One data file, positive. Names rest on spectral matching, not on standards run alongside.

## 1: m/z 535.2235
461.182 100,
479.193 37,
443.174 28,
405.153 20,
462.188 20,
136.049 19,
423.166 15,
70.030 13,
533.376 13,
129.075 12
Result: Level 4: C26H27FN8O4 | [M+H]+. Eluted at 288 s.
Annotated peaks: 70.030 C3H4NO+; 405.153 C20H19N7O3+•; 423.166 C23H19N8O+; 461.182 C26H21N8O+ loss of H7FO3; 479.193 C26H23N8O2+ loss of H5FO2

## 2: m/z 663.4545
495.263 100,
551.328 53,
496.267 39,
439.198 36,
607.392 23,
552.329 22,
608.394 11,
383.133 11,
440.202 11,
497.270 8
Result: Putatively Tris(2,4-di-tert-butylphenyl)phosphate (C42H63O4P, [M+H]+): CC(C)(C)c1ccc(OP(=O)(Oc2ccc(C(C)(C)C)cc2C(C)(C)C)Oc2ccc(C(C)(C)C)cc2C(C)(C)C)c(C(C)(C)C)c1 Isomers are not excluded. Eluted at 500 s.
Annotated peaks: 551.328 C34H48O4P+; 607.392 C38H56O4P+ loss of C4H8

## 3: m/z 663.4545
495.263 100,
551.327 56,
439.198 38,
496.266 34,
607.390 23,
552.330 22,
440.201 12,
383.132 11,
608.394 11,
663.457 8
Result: [M+H]+ of Tris(2,4-di-tert-butylphenyl)phosphate (C42H63O4P); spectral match. CC(C)(C)c1ccc(OP(=O)(Oc2ccc(C(C)(C)C)cc2C(C)(C)C)Oc2ccc(C(C)(C)C)cc2C(C)(C)C)c(C(C)(C)C)c1. Class: Organic acids and derivatives > Organic phosphoric acids and derivatives. Eluted at 502 s.
Annotated peaks: 551.327 C34H48O4P+; 607.390 C38H56O4P+ loss of C4H8; 663.457 C42H64O4P+ precursor

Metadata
Source given for the study: Skin microbe isolates
Acquired on: impact HD
Preparation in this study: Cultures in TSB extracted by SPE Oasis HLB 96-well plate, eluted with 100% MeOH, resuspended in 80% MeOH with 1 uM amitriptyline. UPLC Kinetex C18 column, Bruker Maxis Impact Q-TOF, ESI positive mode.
Sample: setting: human skin isolate; extract: SPE HLB, 100% MeOH elution; medium: TSB; material: culture extract of skin isolate
Title: Human Skin Microbiome Isolates
MassIVE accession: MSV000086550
